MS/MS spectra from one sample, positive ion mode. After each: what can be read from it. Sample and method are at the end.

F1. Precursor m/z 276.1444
86.0973 999 C5H12N+
230.1382 827 C11H20NO4+ loss of CH2O2
85.0271 758
97.0282 629 C5H5O2+
88.0387 607 C3H6NO2+
73.0286 563 C3H5O2+
86.0598 555 C4H8NO+
128.1060 545 C7H14NO+
161.0659 449
212.1285 419 C11H18NO3+ loss of CH2O2 + H2O
98.0974 375 C6H12N+
112.0380 331 C5H6NO2+
81.0343 308 C5H5O+
87.0314 298
100.0403 270
80.0466 269
213.1329 248
99.0289 210
59.0356 203
83.0491 190 C5H7O+
55.0517 182
249.1418 178
Which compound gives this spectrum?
The ion is C12H22NO6+. Confidence 0.94. Observed at 0.6 min.
Chance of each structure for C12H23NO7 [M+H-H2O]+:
  CC(C)CC(NC(C=O)C(O)C(O)C(O)CO)C(=O)O 0.26
  CC(C)CC(NCC(=O)C(O)C(O)C(O)CO)C(=O)O 0.04
  none of these 0.70

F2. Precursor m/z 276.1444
86.0966 999 C5H12N+
87.0319 585
112.0392 473 C5H6NO2+
57.0330 472 C3H5O+
230.1372 472 C11H20NO4+ loss of CH2O2
86.0590 433 C4H8NO+
212.1284 330 C11H18NO3+ loss of CH2O2 + H2O
97.0292 294 C5H5O2+
59.0352 249
69.0329 230 C4H5O+
127.0371 189
161.0663 187
96.0440 186 C5H6NO+
60.0442 185 C2H6NO+
61.0291 179 C2H5O2+
88.0375 175
258.1338 171 C12H20NO5+ loss of H2O
170.1173 170 C9H16NO2+
81.0343 168 C5H5O+
54.0315 164
156.0639 160
231.1378 142
Which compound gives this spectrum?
Best ion formula, uncertain: C12H22NO6+. Confidence 0.90. Observed at 0.6 min.
Chance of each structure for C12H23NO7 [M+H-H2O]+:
  CC(C)CC(NC(C=O)C(O)C(O)C(O)CO)C(=O)O 0.30
  none of these 0.70

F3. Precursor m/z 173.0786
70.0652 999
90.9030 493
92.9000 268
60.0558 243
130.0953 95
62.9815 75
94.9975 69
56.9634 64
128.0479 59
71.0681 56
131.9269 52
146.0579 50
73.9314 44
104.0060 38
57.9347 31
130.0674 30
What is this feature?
Unknown. Observed at 0.7 min.

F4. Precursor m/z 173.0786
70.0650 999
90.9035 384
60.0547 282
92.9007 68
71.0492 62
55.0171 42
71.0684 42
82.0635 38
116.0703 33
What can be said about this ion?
Not annotated. Observed at 0.7 min.

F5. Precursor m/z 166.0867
103.0540 999 C8H7+ loss of CH5NO2
120.0803 943 C8H10N+ phenylalanine immonium
77.0382 336 C6H5+ phenyl
79.0535 166 C6H7+ (piece *c1ccccc1)
91.0538 138 C7H7+ benzyl/tropylium
93.0692 129 C7H9+ (piece *Cc1ccccc1)
104.0580 121
121.0838 93
78.0409 37
Identity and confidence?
Putatively Phenylalanine (C9H11NO2, [M+H]+): NC(Cc1ccccc1)C(=O)O. Observed at 0.8 min.

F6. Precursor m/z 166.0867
103.0539 999 C8H7+ loss of CH5NO2
120.0805 895 C8H10N+ phenylalanine immonium
77.0383 242 C6H5+ phenyl
79.0539 124 C6H7+ (piece *c1ccccc1)
93.0696 116 C7H9+ (piece *Cc1ccccc1)
91.0533 112 C7H7+ benzyl/tropylium
121.0841 107
104.0573 82
What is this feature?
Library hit: Phenylalanine; C9H11NO2; [M+H]+; NC(Cc1ccccc1)C(=O)O. Observed at 0.8 min.

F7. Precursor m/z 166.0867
103.0540 999 C8H7+ loss of CH5NO2
120.0806 989 C8H10N+ phenylalanine immonium
77.0382 323 C6H5+ phenyl
79.0542 153 C6H7+ (piece *c1ccccc1)
91.0540 130 C7H7+ benzyl/tropylium
121.0836 119
93.0701 118 C7H9+ (piece *Cc1ccccc1)
104.0571 103
120.1228 36
103.0935 33
Best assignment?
[M+H]+ of Phenylalanine (C9H11NO2); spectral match. NC(Cc1ccccc1)C(=O)O. Observed at 0.8 min.

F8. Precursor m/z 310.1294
120.0798 999 C8H10N+
132.0801 683 C9H10N+
136.0753 511 C8H10NO+
84.0439 350 C4H6NO+
87.0310 332
123.0442 329 C7H7O2+
165.0549 251 C9H9O3+
119.0487 238 C8H7O+
112.0388 230 C5H6NO2+
264.1220 213 C14H18NO4+ loss of CH2O2
91.0529 208
97.0276 194 C5H5O2+
130.0647 174 C9H8N+
162.0909 171 C10H12NO+
144.0805 167 C10H10N+
103.0532 159 C8H7+
166.0820 138
198.0881 111 C10H14O4+•
202.0827 103
53.0374 101 C4H5+
69.0327 100 C4H5O+
105.0696 98 C8H9+
Best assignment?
The ion is C15H20NO6+. Likely class: Carboxylic acids and derivatives. Confidence 0.99. Observed at 0.8 min.
Chance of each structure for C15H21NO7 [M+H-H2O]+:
  O=CC(NC(Cc1ccccc1)C(=O)O)C(O)C(O)C(O)CO 0.27
  none of these 0.73

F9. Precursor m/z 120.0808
77.0382 999 C6H5+ loss of C2H5N
103.0540 379 C8H7+ loss of NH3
91.0537 227 C7H7+ loss of CH3N
51.0223 143 C4H3+ loss of C4H7N
78.0419 95
65.0382 77 C5H5+ loss of C3H5N
104.0574 46
120.0796 35 C8H10N+ (precursor)
77.0722 30
Annotation?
The ion is C8H10N+. Confidence 0.92. Observed at 0.9 min.

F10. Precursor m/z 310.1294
120.0796 999 C8H10N+
132.0811 941 C9H10N+
112.0386 650 C5H6NO2+
165.0533 606 C9H9O3+
123.0433 594 C7H7O2+
87.0313 559
91.0538 442 C7H7+
69.0333 430 C4H5O+
136.0766 382 C8H10NO+
264.1197 380
84.0444 339 C4H6NO+
105.0701 304 C8H9+
97.0293 253 C5H5O2+
143.0568 240
103.0551 235 C8H7+
130.0650 235 C9H8N+
107.0491 223 C7H7O+
147.0434 220 C9H7O2+
292.1174 199 C15H18NO5+ loss of H2O
122.0724 191 C8H10O+•
134.0956 159 C9H12N+
121.0836 154
Best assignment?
The ion is C15H20NO6+. Likely class: Carboxylic acids and derivatives. Confidence 0.99. Observed at 0.9 min.
Chance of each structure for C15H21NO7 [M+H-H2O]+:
  O=CC(NC(Cc1ccccc1)C(=O)O)C(O)C(O)C(O)CO 0.27
  none of these 0.73

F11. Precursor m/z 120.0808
77.0379 999 C6H5+ loss of C2H5N
103.0536 320 C8H7+ loss of NH3
51.0217 175 C4H3+ loss of C4H7N
91.0542 161 C7H7+ loss of CH3N
78.0428 64
120.0815 54 C8H10N+ (precursor)
65.0381 51 C5H5+ loss of C3H5N
102.0454 45
104.0576 42
What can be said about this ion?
The ion is C8H10N+. Confidence 1.00. Observed at 0.9 min.

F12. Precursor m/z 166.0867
103.0541 999 C8H7+ loss of CH5NO2
120.0814 912 C8H10N+ phenylalanine immonium
77.0380 293 C6H5+ phenyl
121.0837 144
104.0567 133
91.0540 125 C7H7+ benzyl/tropylium
93.0696 123 C7H9+ (piece *Cc1ccccc1)
79.0535 107 C6H7+ (piece *c1ccccc1)
55.9340 77
83.9288 62
94.0736 44
94.0644 35
107.0497 33 C7H7O+ loss of C2H5NO
Identity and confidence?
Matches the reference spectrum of Phenylalanine. Formula C9H11NO2, ion [M+H]+, structure NC(Cc1ccccc1)C(=O)O. Observed at 0.9 min.

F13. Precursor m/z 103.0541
77.0381 999 C6H5+ loss of C2H2
51.0218 888 C4H3+ loss of C4H4
52.0258 116
78.0416 100
103.0534 63 C8H7+ (precursor)
50.0136 45
58.0646 45
60.0808 42
63.0232 37
Annotation?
The ion is C8H7+. Confidence 0.99. Observed at 0.9 min.

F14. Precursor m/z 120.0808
77.0378 999 C6H5+ loss of C2H5N
103.0541 387 C8H7+ loss of NH3
91.0542 283 C7H7+ loss of CH3N
51.0223 184 C4H3+ loss of C4H7N
104.0587 131
65.0383 92 C5H5+ loss of C3H5N
78.0417 87
120.0794 62 C8H10N+ (precursor)
80.0485 40
105.0576 36
102.0462 36
81.9402 31
Annotation?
The ion is C8H10N+. Confidence 1.00. Observed at 0.9 min.

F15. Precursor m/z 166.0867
103.0543 999 C8H7+ loss of CH5NO2
120.0804 862 C8H10N+ phenylalanine immonium
77.0389 163
91.0540 98 C7H7+ benzyl/tropylium
93.0695 95 C7H9+ (piece *Cc1ccccc1)
121.0826 94
79.0543 92 C6H7+ (piece *c1ccccc1)
134.0606 65
78.0421 59
104.0577 58
55.9337 51
81.0545 50
105.0603 31
What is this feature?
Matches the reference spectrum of Phenylalanine. Formula C9H11NO2, ion [M+H]+, structure NC(Cc1ccccc1)C(=O)O. Observed at 0.9 min.

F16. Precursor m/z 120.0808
77.0387 999 C6H5+ loss of C2H5N
103.0536 291 C8H7+ loss of NH3
91.0540 218 C7H7+ loss of CH3N
51.0224 155 C4H3+ loss of C4H7N
104.0554 48
65.0373 47
81.9350 33
78.0411 33
120.0819 32 C8H10N+ (precursor)
Which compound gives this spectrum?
The ion is C8H10N+. Confidence 1.00. Observed at 0.9 min.

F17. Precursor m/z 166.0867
120.0807 999 C8H10N+ phenylalanine immonium
103.0544 961 C8H7+ loss of CH5NO2
77.0380 355 C6H5+ phenyl
93.0701 188 C7H9+ (piece *Cc1ccccc1)
79.0533 136 C6H7+ (piece *c1ccccc1)
104.0576 128
91.0539 126 C7H7+ benzyl/tropylium
78.0403 76
55.9337 62
121.0848 61
119.0731 45
118.0675 45
134.0599 40
102.0454 35
Which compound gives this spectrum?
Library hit: Phenylalanine; C9H11NO2; [M+H]+; NC(Cc1ccccc1)C(=O)O. Observed at 0.9 min.

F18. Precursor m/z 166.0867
120.0806 999 C8H10N+ loss of CH2O2
103.0540 693 C8H7+ loss of CH5NO2
93.0700 324 C7H9+ loss of C2H3NO2
77.0387 309 C6H5+ loss of C3H7NO2
79.0535 176 C6H7+ loss of C3H5NO2
91.0542 173 C7H7+ loss of C2H5NO2
55.9339 168
104.0564 167
121.0839 120
134.0578 76
83.9289 55
81.0425 42
80.0555 36
68.9953 36
78.0428 34
84.9376 31
Which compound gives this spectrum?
Formula C9H11NO2, ion [M+H]+. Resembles Phenylalanine (NC(Cc1ccccc1)C(=O)O) but not peak for peak; possibly an isomer. Observed at 0.9 min.

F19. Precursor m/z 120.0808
77.0382 999 C6H5+ loss of C2H5N
103.0536 647 C8H7+ loss of NH3
91.0545 476 C7H7+ loss of CH3N
65.0378 258 C5H5+ loss of C3H5N
51.0229 157 C4H3+ loss of C4H7N
78.0422 116
93.0564 101 C6H7N+•
92.0565 82
102.0441 77
80.0488 63 C5H6N+ loss of C3H4
81.9375 38
104.0572 32
92.0450 31
94.9782 31
67.0287 31
62.9827 31
Best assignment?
The ion is C8H10N+. Confidence 1.00. Observed at 0.9 min.

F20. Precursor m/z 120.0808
77.0384 999 C6H5+ loss of C2H5N
103.0537 212 C8H7+ loss of NH3
91.0537 207 C7H7+ loss of CH3N
51.0221 97 C4H3+ loss of C4H7N
55.9339 82
78.0417 77
92.0558 61
81.9357 43
60.9846 42
66.0452 40
104.0544 35
79.0516 31
What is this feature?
The ion is C8H10N+. Confidence 0.92. Observed at 1.0 min.

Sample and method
Sample origin: Mus musculus
Mass spectrometer: 1200 series LC/MSD SL
Study design: Acetonitrile extract of an agarose co-culture of mouse fallopian tube cells and ovarian tissue was analysed for the neurotransmitter norepinephrine.
This injection: material: co-culture of fallopian tube cells and ovarian tissue in agarose; extract: acetonitrile
Study: Norepinephrine extraction from mouse ovary
Tags: Norepinephrine, Ovary, Fallopian tube, Neurotransmitters, Catecholamines
Accession: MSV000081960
